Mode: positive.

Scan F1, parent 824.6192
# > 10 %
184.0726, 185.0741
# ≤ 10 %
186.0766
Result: The ion is C47H87NO8P+. Class: Glycerophospholipids. Observed at 3783 s.
Peaks: m/z 184.0726 C5H15NO4P+

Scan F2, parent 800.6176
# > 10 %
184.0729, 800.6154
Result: C45H87NO8P+; most likely C45H86NO8P as [M+H]+. No structure assigned. Class: Glycerophospholipids. Observed at 3784 s.
Peaks: m/z 184.0729 C5H15NO4P+; m/z 800.6154 C45H87NO8P+ (precursor)

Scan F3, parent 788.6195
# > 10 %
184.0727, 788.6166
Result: C44H87NO8P+; most likely C44H86NO8P as [M+H]+. No structure assigned. Class: Glycerophospholipids. Observed at 3789 s.
Peaks: m/z 184.0727 C5H15NO4P+; m/z 788.6166 C44H87NO8P+ (precursor)

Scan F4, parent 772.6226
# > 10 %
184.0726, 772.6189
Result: ether phosphatidylcholine; PC O-36:2; C44H86NO7P; [M+H]+. Only the total of carbons and double bonds is known. Observed at 3789 s.
Peaks: m/z 184.0726 C5H15NO4P+; m/z 772.6189 C44H87NO7P+ (precursor)

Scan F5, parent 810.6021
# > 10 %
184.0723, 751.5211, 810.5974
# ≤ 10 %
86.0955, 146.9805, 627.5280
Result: The ion is C44H86NNaO8P+. Class: Glycerophospholipids. Observed at 3793 s.
Peaks: m/z 86.0955 C5H12N+; m/z 146.9805 C2H5NaO4P+; m/z 751.5211 C41H77NaO8P+ loss of C3H9N; m/z 810.5974 C44H86NNaO8P+ (precursor)

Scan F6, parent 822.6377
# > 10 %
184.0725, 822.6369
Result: C48H89NO7P+; most likely C48H88NO7P as [M+H]+. No structure assigned. Observed at 3799 s.
Peaks: m/z 184.0725 C5H15NO4P+; m/z 822.6369 C48H89NO7P+ (precursor)

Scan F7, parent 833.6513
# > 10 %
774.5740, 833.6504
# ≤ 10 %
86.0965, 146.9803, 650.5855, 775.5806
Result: C47H91N2NaO6P+; most likely C47H91N2O6P as [M+Na]+. No structure assigned. Observed at 3802 s.
Peaks: m/z 86.0965 C5H12N+; m/z 774.5740 C44H82NNaO6P+ loss of C3H9N; m/z 833.6504 C47H91N2NaO6P+ (precursor)

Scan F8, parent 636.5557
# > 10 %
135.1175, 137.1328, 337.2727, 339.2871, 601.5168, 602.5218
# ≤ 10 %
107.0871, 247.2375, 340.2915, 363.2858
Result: [M+NH4]+ of DG 18:1_18:2, C39H70O5 (rule-based lipid annotation). Observed at 3806 s.
Peaks: m/z 135.1175 C10H15+; m/z 137.1328 C10H17+; m/z 337.2727 C21H37O3+; m/z 339.2871 C21H39O3+; m/z 601.5168 C39H69O4+ loss of H2O + NH3

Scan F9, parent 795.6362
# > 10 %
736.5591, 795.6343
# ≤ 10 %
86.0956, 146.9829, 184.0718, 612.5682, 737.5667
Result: C44H89N2NaO6P+; most likely C44H89N2O6P as [M+Na]+. No structure assigned. Observed at 3816 s.
Peaks: m/z 86.0956 C5H12N+; m/z 146.9829 C4H4O4P+; m/z 736.5591 C41H80NNaO6P+ loss of C3H9N; m/z 795.6343 C44H89N2NaO6P+ (precursor)

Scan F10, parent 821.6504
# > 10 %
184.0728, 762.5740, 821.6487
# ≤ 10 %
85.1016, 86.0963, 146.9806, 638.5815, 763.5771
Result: C46H91N2NaO6P+; most likely C46H91N2O6P as [M+Na]+. No structure assigned. Class: Sphingolipids. Observed at 3823 s.
Peaks: m/z 85.1016 C6H13+; m/z 86.0963 C5H12N+; m/z 638.5815 C41H77NNaO2+; m/z 762.5740 C43H82NNaO6P+ loss of C3H9N; m/z 821.6487 C46H91N2NaO6P+ (precursor)

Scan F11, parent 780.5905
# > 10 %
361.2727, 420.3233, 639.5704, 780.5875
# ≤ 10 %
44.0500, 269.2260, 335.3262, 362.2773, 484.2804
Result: C45H83NO7P+; most likely C45H82NO7P as [M+H]+. No structure assigned. Class: Glycerophospholipids. Observed at 3827 s.
Peaks: m/z 44.0500 C2H6N+; m/z 269.2260 C20H29+; m/z 361.2727 C23H37O3+; m/z 484.2804 C25H43NO6P+; m/z 639.5704 C43H75O3+; m/z 780.5875 C45H83NO7P+ (precursor)

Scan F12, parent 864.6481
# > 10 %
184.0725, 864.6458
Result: C50H91NO8P+; most likely C50H90NO8P as [M+H]+. No structure assigned. Observed at 3829 s.
Peaks: m/z 184.0725 C5H15NO4P+; m/z 864.6458 C50H91NO8P+ (precursor)

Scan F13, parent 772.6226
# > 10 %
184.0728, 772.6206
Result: [M+H]+ of PC O-36:2, C44H86NO7P. Observed at 3829 s.
Peaks: m/z 184.0728 C5H15NO4P+; m/z 772.6206 C44H87NO7P+ (precursor)

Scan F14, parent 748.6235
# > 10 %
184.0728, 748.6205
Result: [M+H]+ of PC O-34:0, C42H86NO7P. Observed at 3833 s.
Peaks: m/z 184.0728 C5H15NO4P+; m/z 748.6205 C42H87NO7P+ (precursor)

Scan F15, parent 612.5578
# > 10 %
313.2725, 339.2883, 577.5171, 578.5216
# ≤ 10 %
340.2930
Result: Lipid: DG 16:0_18:1 (C37H70O5, [M+NH4]+). Observed at 3834 s.
Peaks: m/z 313.2725 C19H37O3+; m/z 339.2883 C21H39O3+; m/z 577.5171 C37H69O4+ loss of H2O + NH3

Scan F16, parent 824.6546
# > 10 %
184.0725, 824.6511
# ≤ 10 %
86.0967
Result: [M+H]+ of PC O-40:4, C48H90NO7P. Observed at 3837 s.
Peaks: m/z 86.0967 C5H12N+; m/z 184.0725 C5H15NO4P+; m/z 824.6511 C48H91NO7P+ (precursor)

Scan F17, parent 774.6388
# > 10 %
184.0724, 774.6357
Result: C44H89NO7P+; most likely C44H88NO7P as [M+H]+. No structure assigned. Class: Glycerophospholipids. Observed at 3843 s.
Peaks: m/z 184.0724 C5H15NO4P+; m/z 774.6357 C44H89NO7P+ (precursor)

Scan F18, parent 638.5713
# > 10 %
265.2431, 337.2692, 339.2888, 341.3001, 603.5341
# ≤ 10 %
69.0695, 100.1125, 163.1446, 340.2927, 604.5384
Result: Level 3: DG 18:1_18:1 | C39H72O5 | [M+NH4]+. Chain lengths come from the fragments; sn-positions and double-bond positions are open. Observed at 3858 s.
Peaks: m/z 69.0695 C5H9+; m/z 100.1125 C6H14N+; m/z 339.2888 C21H39O3+; m/z 603.5341 C39H71O4+ loss of H2O + NH3

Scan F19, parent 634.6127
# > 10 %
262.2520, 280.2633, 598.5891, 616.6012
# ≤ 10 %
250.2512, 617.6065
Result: C41H80NO3+; most likely C41H79NO3 as [M+H]+. No structure assigned. Class: Fatty Acyls. Observed at 3866 s.
Peaks: m/z 250.2512 C17H32N+; m/z 262.2520 C18H32N+; m/z 280.2633 C18H34NO+; m/z 598.5891 C41H76NO+ loss of 2 H2O; m/z 616.6012 C41H78NO2+ loss of H2O

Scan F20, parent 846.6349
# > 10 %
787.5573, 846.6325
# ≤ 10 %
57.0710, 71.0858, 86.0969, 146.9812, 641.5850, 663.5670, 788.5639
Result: C48H90NNaO7P+; most likely C48H90NO7P as [M+Na]+. No structure assigned. Observed at 3868 s.
Peaks: m/z 71.0858 C5H11+; m/z 86.0969 C5H12N+; m/z 146.9812 C2H5NaO4P+; m/z 787.5573 C45H81NaO7P+ loss of C3H9N; m/z 788.5639 C45H82NaO7P+•; m/z 846.6325 C48H90NNaO7P+ (precursor)

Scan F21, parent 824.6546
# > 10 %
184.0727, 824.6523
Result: Level 3: PC O-40:4 | C48H90NO7P | [M+H]+. Sum composition; the individual chains are not resolved. Observed at 3872 s.
Peaks: m/z 184.0727 C5H15NO4P+; m/z 824.6523 C48H91NO7P+ (precursor)

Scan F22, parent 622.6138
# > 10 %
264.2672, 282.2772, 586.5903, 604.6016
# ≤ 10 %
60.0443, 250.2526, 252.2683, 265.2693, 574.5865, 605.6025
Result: [M+H]+ of Cer 18:1;O2/22:0, C40H79NO3 (rule-based lipid annotation). Observed at 3884 s.
Peaks: m/z 60.0443 C2H6NO+; m/z 250.2526 C17H32N+; m/z 252.2683 C17H34N+; m/z 264.2672 C18H34N+; m/z 282.2772 C18H36NO+; m/z 586.5903 C40H76NO+ loss of 2 H2O; m/z 604.6016 C40H78NO2+ loss of H2O

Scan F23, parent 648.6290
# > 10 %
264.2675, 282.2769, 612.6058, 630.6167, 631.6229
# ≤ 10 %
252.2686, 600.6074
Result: Lipid: Cer 18:1;O2/24:1 (C42H81NO3, [M+H]+). Observed at 3895 s.
Peaks: m/z 252.2686 C17H34N+; m/z 264.2675 C18H34N+; m/z 600.6074 C41H78NO+ loss of CH4O2; m/z 612.6058 C42H78NO+ loss of 2 H2O; m/z 630.6167 C42H80NO2+ loss of H2O

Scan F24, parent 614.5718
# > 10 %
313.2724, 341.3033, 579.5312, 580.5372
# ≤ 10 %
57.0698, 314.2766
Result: Lipid: DG 16:0_18:0 (C37H72O5, [M+NH4]+). Observed at 3907 s.
Peaks: m/z 57.0698 C4H9+; m/z 313.2724 C19H37O3+; m/z 341.3033 C21H41O3+; m/z 579.5312 C37H71O4+ loss of H2O + NH3

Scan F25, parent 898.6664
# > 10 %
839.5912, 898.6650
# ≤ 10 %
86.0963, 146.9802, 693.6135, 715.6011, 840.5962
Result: C52H94NNaO7P+; most likely C52H94NO7P as [M+Na]+. No structure assigned. Observed at 3911 s.
Peaks: m/z 86.0963 C5H12N+; m/z 839.5912 C49H85NaO7P+ loss of C3H9N; m/z 898.6650 C52H94NNaO7P+ (precursor)

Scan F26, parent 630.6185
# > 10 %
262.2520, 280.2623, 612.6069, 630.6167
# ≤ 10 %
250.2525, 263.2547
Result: The ion is C42H80NO2+. Class: Fatty Acyls. Observed at 3915 s.
Peaks: m/z 250.2525 C17H32N+; m/z 262.2520 C18H32N+; m/z 280.2623 C18H34NO+; m/z 612.6069 C42H78NO+ loss of H2O; m/z 630.6167 C42H80NO2+ (precursor)

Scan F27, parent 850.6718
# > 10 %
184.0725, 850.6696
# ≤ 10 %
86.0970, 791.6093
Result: [M+H]+ of PC O-42:5, C50H92NO7P (rule-based lipid annotation). Only the total of carbons and double bonds is known. Observed at 3917 s.
Peaks: m/z 86.0970 C5H12N+; m/z 184.0725 C5H15NO4P+; m/z 850.6696 C50H93NO7P+ (precursor)

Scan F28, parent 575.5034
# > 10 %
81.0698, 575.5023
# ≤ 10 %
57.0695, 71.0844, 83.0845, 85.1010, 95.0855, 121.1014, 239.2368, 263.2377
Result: The ion is C37H67O4+. Class: Glycerolipids. Observed at 3918 s.
Peaks: m/z 57.0695 C4H9+; m/z 71.0844 C5H11+; m/z 81.0698 C6H9+; m/z 83.0845 C6H11+; m/z 85.1010 C6H13+; m/z 95.0855 C7H11+; m/z 121.1014 C9H13+; m/z 239.2368 C16H31O+; m/z 575.5023 C37H67O4+ (precursor)

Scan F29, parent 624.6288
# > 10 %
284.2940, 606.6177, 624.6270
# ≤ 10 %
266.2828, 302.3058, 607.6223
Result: C40H81NO3, seen as [M+H]+: Cer 40:0;O2. Observed at 3919 s.
Peaks: m/z 266.2828 C18H36N+; m/z 284.2940 C18H38NO+; m/z 302.3058 C18H40NO2+; m/z 606.6177 C40H80NO2+ loss of H2O; m/z 624.6270 C40H82NO3+ (precursor)

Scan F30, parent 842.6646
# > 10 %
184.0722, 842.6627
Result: C48H93NO8P+; most likely C48H92NO8P as [M+H]+. No structure assigned. Class: Glycerophospholipids. Observed at 3921 s.
Peaks: m/z 184.0722 C5H15NO4P+; m/z 842.6627 C48H93NO8P+ (precursor)

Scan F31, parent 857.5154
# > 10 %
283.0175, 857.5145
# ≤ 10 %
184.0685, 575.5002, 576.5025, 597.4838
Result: C43H79NaO13P+; most likely C43H79O13P as [M+Na]+. No structure assigned. Class: Glycerophospholipids. Observed at 3922 s.
Peaks: m/z 283.0175 C6H13NaO9P+; m/z 857.5145 C43H79NaO13P+ (precursor)

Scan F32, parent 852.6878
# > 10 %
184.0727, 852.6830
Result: ether phosphatidylcholine; PC O-42:4; C50H94NO7P; [M+H]+. Observed at 3923 s.
Peaks: m/z 184.0727 C5H15NO4P+; m/z 852.6830 C50H95NO7P+ (precursor)

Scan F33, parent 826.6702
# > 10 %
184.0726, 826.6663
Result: ether phosphatidylcholine; PC O-40:3; C48H92NO7P; [M+H]+. Observed at 3924 s.
Peaks: m/z 184.0726 C5H15NO4P+; m/z 826.6663 C48H93NO7P+ (precursor)

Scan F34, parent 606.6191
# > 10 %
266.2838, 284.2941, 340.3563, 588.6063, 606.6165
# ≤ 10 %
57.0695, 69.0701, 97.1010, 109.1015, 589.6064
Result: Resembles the [M+H]+ spectrum of Cer 40:1;O2 (m/z 622.6133); the precursor differs by -O. Likely C40H79NO2, observed as [M+H]+. The formula is firmer than the structure. Observed at 3926 s.
Peaks: m/z 97.1010 C7H13+; m/z 109.1015 C8H13+; m/z 266.2838 C18H36N+; m/z 284.2941 C18H38NO+; m/z 340.3563 C22H46NO+; m/z 588.6063 C40H78NO+ loss of H2O; m/z 606.6165 C40H80NO2+ (precursor)

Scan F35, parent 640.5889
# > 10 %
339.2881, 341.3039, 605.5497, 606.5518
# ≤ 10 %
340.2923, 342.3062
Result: Head-group and chain ions give diacylglycerol: DG 18:0_18:1, C39H74O5, [M+NH4]+. Observed at 3928 s.
Peaks: m/z 339.2881 C21H39O3+; m/z 341.3039 C21H41O3+; m/z 605.5497 C39H73O4+ loss of H2O + NH3

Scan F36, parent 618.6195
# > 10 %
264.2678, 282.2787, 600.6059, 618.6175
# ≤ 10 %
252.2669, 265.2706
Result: The ion is C41H80NO2+. Class: Sphingolipids. Observed at 3932 s.
Peaks: m/z 252.2669 C17H34N+; m/z 264.2678 C18H34N+; m/z 282.2787 C18H36NO+; m/z 600.6059 C41H78NO+ loss of H2O; m/z 618.6175 C41H80NO2+ (precursor)

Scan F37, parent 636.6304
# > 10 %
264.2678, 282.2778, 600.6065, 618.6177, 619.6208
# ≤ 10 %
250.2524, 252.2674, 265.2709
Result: Cer 18:1;O2/23:0, C41H81NO3, [M+H]+; ceramide by its class-specific fragments. Observed at 3933 s.
Peaks: m/z 250.2524 C17H32N+; m/z 252.2674 C17H34N+; m/z 264.2678 C18H34N+; m/z 282.2778 C18H36NO+; m/z 600.6065 C41H78NO+ loss of 2 H2O; m/z 618.6177 C41H80NO2+ loss of H2O

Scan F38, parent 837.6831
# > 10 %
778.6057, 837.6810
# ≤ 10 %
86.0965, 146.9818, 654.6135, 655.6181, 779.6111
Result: C47H95N2NaO6P+; most likely C47H95N2O6P as [M+Na]+. No structure assigned. Class: Sphingolipids. Observed at 3939 s.
Peaks: m/z 86.0965 C5H12N+; m/z 146.9818 C2H5NaO4P+; m/z 654.6135 C42H81NNaO2+; m/z 778.6057 C44H86NNaO6P+ loss of C3H9N; m/z 837.6810 C47H95N2NaO6P+ (precursor)

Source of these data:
Species: Homo sapiens
Acquired on: 6545 Q-TOF LC/MS
Dataset: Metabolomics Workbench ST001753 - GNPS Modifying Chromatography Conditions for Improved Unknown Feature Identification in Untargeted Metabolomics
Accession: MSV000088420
